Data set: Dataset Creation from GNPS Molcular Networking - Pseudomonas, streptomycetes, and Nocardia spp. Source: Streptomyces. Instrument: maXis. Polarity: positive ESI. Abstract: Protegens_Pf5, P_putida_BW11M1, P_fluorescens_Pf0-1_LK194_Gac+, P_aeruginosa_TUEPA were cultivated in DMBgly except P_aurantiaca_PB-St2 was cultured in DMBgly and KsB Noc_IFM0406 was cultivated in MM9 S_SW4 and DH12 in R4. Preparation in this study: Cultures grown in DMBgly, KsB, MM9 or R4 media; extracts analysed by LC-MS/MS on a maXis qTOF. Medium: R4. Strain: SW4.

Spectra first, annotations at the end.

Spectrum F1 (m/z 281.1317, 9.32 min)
- 81.070:6 [C6H9+]
- 96.081:7 [C6H10N+]
- 124.076:100 [C7H10NO+]
- 125.079:8
- 130.065:15 [C9H8N+]
- 158.064:93 [C7H12NOS+]
- 159.067:9
- 281.133:14 [C14H21N2O2S+ (precursor)]
Spectrum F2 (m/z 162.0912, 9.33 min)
- 65.039:4 [C5H5+]
- 70.981:13
- 79.054:6 [C6H7+]
- 80.050:4 [C5H6N+]
- 81.071:4 [C6H9+]
- 83.086:8
- 91.054:9 [C7H7+]
- 93.069:4
- 96.082:6 [C6H10N+]
- 97.102:6
- 106.065:6 [C7H8N+]
- 118.065:8 [C8H8N+]
- 119.073:8 [C8H9N+•]
- 120.056:4
- 120.081:67 [C8H10N+]
- 121.084:4
- 124.076:16 [C7H10NO+]
- 131.072:4
- 132.081:8 [C9H10N+]
- 134.096:31 [C9H12N+]
- 144.080:9 [C10H10N+]
- 162.091:100 [C10H12NO+ (precursor)]
Spectrum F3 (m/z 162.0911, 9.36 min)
- 56.964:5
- 70.981:9
- 79.054:9 [C6H7+]
- 81.070:6 [C6H9+]
- 83.086:32
- 86.060:7 [C4H8NO+]
- 91.054:10 [C7H7+]
- 92.050:7 [C6H6N+]
- 93.070:5 [C7H9+]
- 96.081:6 [C6H10N+]
- 97.101:9
- 103.055:6 [C8H7+]
- 105.044:5
- 118.065:11 [C8H8N+]
- 119.073:11 [C8H9N+•]
- 120.081:66 [C8H10N+]
- 121.084:7
- 124.076:13 [C7H10NO+]
- 132.081:9 [C9H10N+]
- 134.097:30 [C9H12N+]
- 144.081:9 [C10H10N+]
- 162.092:100 [C10H12NO+ (precursor)]
Spectrum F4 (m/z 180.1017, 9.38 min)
- 67.054:7 [C5H7+]
- 69.034:37 [C4H5O+]
- 71.049:16 [C4H7O+]
- 80.050:4 [C5H6N+]
- 86.060:5 [C4H8NO+]
- 93.070:5 [C7H9+]
- 94.065:6 [C6H8N+]
- 95.049:11 [C6H7O+]
- 96.081:6 [C6H10N+]
- 110.060:9 [C6H8NO+]
- 110.096:6 [C7H12N+]
- 112.076:57 [C6H10NO+]
- 113.079:5
- 119.073:6
- 120.081:46 [C8H10N+]
- 124.076:9 [C7H10NO+]
- 134.097:19 [C9H12N+]
- 138.092:27 [C8H12NO+]
- 144.081:9 [C10H10N+]
- 162.092:100 [C10H12NO+]
- 163.095:13
- 180.102:12 [C10H14NO2+ (precursor)]
Spectrum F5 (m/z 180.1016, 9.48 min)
- 67.054:7 [C5H7+]
- 69.033:35 [C4H5O+]
- 71.049:15 [C4H7O+]
- 80.050:4 [C5H6N+]
- 94.065:5 [C6H8N+]
- 95.049:10 [C6H7O+]
- 96.081:4 [C6H10N+]
- 110.060:9 [C6H8NO+]
- 110.097:6 [C7H12N+]
- 112.076:58 [C6H10NO+]
- 113.079:5
- 117.070:4 [C9H9+]
- 119.073:6
- 120.081:43 [C8H10N+]
- 121.084:4
- 124.076:5 [C7H10NO+]
- 134.097:18 [C9H12N+]
- 138.092:29 [C8H12NO+]
- 144.081:10 [C10H10N+]
- 162.092:100 [C10H12NO+]
- 163.095:12
- 180.102:11 [C10H14NO2+ (precursor)]
Spectrum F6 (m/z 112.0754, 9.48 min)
- 65.038:27 [C5H5+]
- 66.042:9
- 67.041:17
- 67.054:100 [C5H7+]
- 68.050:11 [C4H6N+]
- 68.056:12
- 69.070:19 [C5H9+]
- 70.065:24 [C4H8N+]
- 77.039:16 [C6H5+]
- 80.050:16 [C5H6N+]
- 82.065:33 [C5H8N+]
- 83.037:33
- 83.049:10 [C5H7O+]
- 84.044:8 [C4H6NO+]
- 84.081:35 [C5H10N+]
- 92.050:11
- 94.065:39 [C6H8N+]
- 95.049:36 [C6H7O+]
- 97.052:7
- 99.948:18
- 110.060:61
- 112.076:60 [C6H10NO+ (precursor)]
Spectrum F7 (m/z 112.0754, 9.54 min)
- 65.038:39 [C5H5+]
- 67.042:35
- 67.054:100 [C5H7+]
- 68.050:11 [C4H6N+]
- 68.983:8
- 69.069:18 [C5H9+]
- 70.065:18 [C4H8N+]
- 72.937:20
- 73.047:8
- 77.038:9 [C6H5+]
- 82.065:32 [C5H8N+]
- 83.037:33
- 84.081:28 [C5H10N+]
- 86.993:8
- 90.948:11
- 92.050:12
- 94.065:51 [C6H8N+]
- 95.049:22 [C6H7O+]
- 99.948:8
- 105.045:11
- 110.060:82
- 112.076:87 [C6H10NO+ (precursor)]
Spectrum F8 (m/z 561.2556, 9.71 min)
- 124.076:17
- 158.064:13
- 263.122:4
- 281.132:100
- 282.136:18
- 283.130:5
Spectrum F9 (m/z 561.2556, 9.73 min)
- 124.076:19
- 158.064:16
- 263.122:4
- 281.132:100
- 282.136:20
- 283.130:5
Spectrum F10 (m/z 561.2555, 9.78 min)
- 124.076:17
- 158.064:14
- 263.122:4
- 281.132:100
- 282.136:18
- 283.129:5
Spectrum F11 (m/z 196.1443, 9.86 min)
- 80.049:6 [C5H6N+]
- 84.056:8 [C3H6N3+]
- 86.060:7 [C4H8NO+]
- 95.061:21 [C5H7N2+]
- 96.056:6 [C4H6N3+]
- 108.045:15 [C6H6NO+]
- 110.071:7 [C5H8N3+]
- 122.071:100 [C6H8N3+]
- 123.075:7
- 153.066:5
- 196.145:36 [C10H18N3O+ (precursor)]
Spectrum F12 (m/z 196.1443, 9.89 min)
- 80.049:5 [C5H6N+]
- 84.056:7 [C3H6N3+]
- 95.060:21 [C5H7N2+]
- 96.056:7 [C4H6N3+]
- 108.044:6 [C6H6NO+]
- 110.071:6 [C5H8N3+]
- 122.071:100 [C6H8N3+]
- 123.075:7
- 196.145:34 [C10H18N3O+ (precursor)]
Spectrum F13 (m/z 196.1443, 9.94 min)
- 80.050:5 [C5H6N+]
- 84.056:7 [C3H6N3+]
- 95.061:19 [C5H7N2+]
- 96.056:6 [C4H6N3+]
- 108.045:5 [C6H6NO+]
- 110.072:6 [C5H8N3+]
- 122.071:100 [C6H8N3+]
- 123.075:8
- 196.145:29 [C10H18N3O+ (precursor)]
Spectrum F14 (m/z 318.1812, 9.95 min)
- 124.076:15 [C7H10NO+]
- 196.145:14 [C10H18N3O+]
- 276.171:100 [C15H22N3O2+]
- 277.174:18
Spectrum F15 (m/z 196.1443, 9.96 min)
- 80.050:5 [C5H6N+]
- 84.056:7 [C3H6N3+]
- 95.061:20 [C5H7N2+]
- 96.056:6 [C4H6N3+]
- 108.045:6 [C6H6NO+]
- 110.072:6 [C5H8N3+]
- 122.071:100 [C6H8N3+]
- 123.075:8
- 196.145:30 [C10H18N3O+ (precursor)]
Spectrum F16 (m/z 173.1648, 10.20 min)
- 67.054:14 [C5H7+]
- 69.070:78 [C5H9+]
- 71.061:30 [C3H7N2+]
- 72.044:20 [C3H6NO+]
- 79.054:30 [C6H7+]
- 81.070:15 [C6H9+]
- 82.065:34 [C5H8N+]
- 83.086:12 [C6H11+]
- 88.014:14
- 93.070:77 [C7H9+]
- 95.086:54 [C7H11+]
- 96.081:30 [C6H10N+]
- 97.102:10 [C7H13+]
- 104.009:11
- 109.102:15 [C8H13+]
- 121.101:32
- 122.019:10
- 124.076:60
- 130.065:16
- 138.128:19 [C9H16N+]
- 155.154:24 [C9H19N2+]
- 173.165:100 [C9H21N2O+ (precursor)]
Spectrum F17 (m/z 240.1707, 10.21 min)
- 84.056:9 [C3H6N3+]
- 98.035:19 [C3H4N3O+]
- 110.035:100 [C4H4N3O+]
- 111.038:5
- 124.076:7 [C7H10NO+]
- 128.046:26 [C4H6N3O2+]
- 144.139:24 [C8H18NO+]
- 204.150:5 [C12H18N3+]
- 222.161:6 [C12H20N3O+]
Spectrum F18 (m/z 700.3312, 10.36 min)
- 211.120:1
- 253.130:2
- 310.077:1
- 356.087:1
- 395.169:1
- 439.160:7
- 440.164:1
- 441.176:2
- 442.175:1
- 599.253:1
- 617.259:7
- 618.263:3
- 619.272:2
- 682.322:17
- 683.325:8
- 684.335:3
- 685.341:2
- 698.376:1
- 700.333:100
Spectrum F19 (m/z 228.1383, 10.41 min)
- 69.070:2 [C5H9+]
- 86.097:5 [C5H12N+]
- 130.065:2 [C9H8N+]
- 182.097:1 [C13H12N+]
- 195.105:3 [C14H13N+•]
- 198.091:2 [C13H12NO+]
- 198.128:5 [C14H16N+]
- 200.144:3 [C14H18N+]
- 212.108:21 [C14H14NO+]
- 213.115:14 [C14H15NO+•]
- 214.118:2
- 228.139:100 [C15H18NO+ (precursor)]
Spectrum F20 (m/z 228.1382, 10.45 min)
- 69.070:2 [C5H9+]
- 86.097:2 [C5H12N+]
- 130.065:2 [C9H8N+]
- 182.096:1 [C13H12N+]
- 195.105:3 [C14H13N+•]
- 198.092:2 [C13H12NO+]
- 198.128:5 [C14H16N+]
- 200.144:3 [C14H18N+]
- 211.136:1
- 212.108:20 [C14H14NO+]
- 213.115:14 [C14H15NO+•]
- 214.118:2
- 226.124:1
- 228.139:100 [C15H18NO+ (precursor)]
Spectrum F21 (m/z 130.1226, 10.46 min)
- 56.964:7
- 60.044:100 [C2H6NO+]
- 60.986:10
- 62.982:7
- 69.069:6 [C5H9+]
- 71.086:21 [C5H11+]
- 77.039:10
- 78.997:7
- 80.993:14
- 86.096:7 [C5H12N+]
- 88.013:9
- 88.993:4
- 90.988:7
- 91.055:8
- 99.005:12
- 103.054:11
- 105.045:10
- 108.989:13
- 114.972:5
- 122.020:8
- 126.998:4
- 130.123:40 [C7H16NO+ (precursor)]
Spectrum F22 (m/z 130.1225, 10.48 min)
- 56.965:5
- 60.044:100 [C2H6NO+]
- 60.986:5
- 69.069:5 [C5H9+]
- 71.086:14 [C5H11+]
- 77.038:5
- 80.992:11
- 86.097:4 [C5H12N+]
- 91.055:6
- 99.003:11
- 103.054:15
- 104.009:4
- 105.045:8
- 108.989:4
- 122.020:6
- 130.123:31 [C7H16NO+ (precursor)]
Spectrum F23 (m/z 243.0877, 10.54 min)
- 172.087:36 [C10H10N3+]
- 173.090:5
- 196.112:5
- 198.067:56 [C11H8N3O+]
- 199.070:7
- 199.087:3
- 200.082:15 [C11H10N3O+]
- 216.077:54 [C11H10N3O2+]
- 217.081:8
- 243.088:100 [C12H11N4O2+ (precursor)]
Spectrum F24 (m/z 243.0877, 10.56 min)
- 172.087:41 [C10H10N3+]
- 173.091:5
- 196.113:3
- 198.067:56 [C11H8N3O+]
- 199.070:7
- 200.082:16 [C11H10N3O+]
- 216.077:54 [C11H10N3O2+]
- 217.080:7
- 243.088:100 [C12H11N4O2+ (precursor)]
Spectrum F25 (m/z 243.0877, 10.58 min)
- 172.087:46 [C10H10N3+]
- 173.090:6
- 198.067:61 [C11H8N3O+]
- 199.070:8
- 200.083:15 [C11H10N3O+]
- 216.077:56 [C11H10N3O2+]
- 217.080:7
- 243.088:100 [C12H11N4O2+ (precursor)]

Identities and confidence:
F1 (281.1317): Ion formula probably C14H21N2O2S+.
F2 (162.0912): The ion is C10H12NO+.
F3 (162.0911): The ion is C10H12NO+. Estimated probability 1.00.
F4 (180.1017): The ion is C10H14NO2+. Estimated probability 1.00.
F5 (180.1016): The ion is C10H14NO2+. Estimated probability 1.00.
F6 (112.0754): The ion is C6H10NO+.
F7 (112.0754): The ion is C6H10NO+. Estimated probability 0.97.
F8 (561.2556): No confident match or formula.
F9 (561.2556): Unknown.
F10 (561.2555): Not annotated.
F11 (196.1443): The ion is C10H18N3O+. Estimated probability 1.00.
F12 (196.1443): The ion is C10H18N3O+. Class: Organooxygen compounds. Estimated probability 1.00.
F13 (196.1443): The ion is C10H18N3O+. Class: Organooxygen compounds. Estimated probability 1.00.
F14 (318.1812): C17H24N3O3+; most likely C17H23N3O3 as [M+H]+. No structure assigned. Estimated probability 0.81.
F15 (196.1443): The ion is C10H18N3O+.
F16 (173.1648): C9H21N2O+; most likely C9H20N2O as [M+H]+. No structure assigned.
F17 (240.1707): The ion is C12H22N3O2+. Estimated probability 0.95.
F18 (700.3312): No confident match or formula.
F19 (228.1383): The ion is C15H18NO+.
F20 (228.1382): The ion is C15H18NO+. Estimated probability 0.99.
F21 (130.1226): C7H16NO+; most likely C7H15NO as [M+H]+. No structure assigned. Estimated probability 0.96.
Ranked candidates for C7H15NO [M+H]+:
  N-pentylacetamide, CCCCCNC(C)=O: 15%
  N-(3-Methylbutyl)acetamide, CC(=O)NCCC(C)C: 3%
  something else: 82%
F22 (130.1225): C7H16NO+; most likely C7H15NO as [M+H]+. No structure assigned. Estimated probability 0.96.
Ranked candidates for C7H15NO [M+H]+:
  N-pentylacetamide, CCCCCNC(C)=O: 15%
  N-(3-Methylbutyl)acetamide, CC(=O)NCCC(C)C: 3%
  something else: 82%
F23 (243.0877): [M+H]+, C12H10N4O2, c1c(C)c(C)cc2nc3nc(O)nc(O)c3nc12, lumichrome [level 2]
F24 (243.0877): [M+H]+ of lumichrome (C12H10N4O2); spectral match. Cc1cc2nc3nc(O)nc(O)c3nc2cc1C
F25 (243.0877): [M+H]+, C12H10N4O2, Cc1cc2nc3nc(O)nc(O)c3nc2cc1C, lumichrome [level 2]
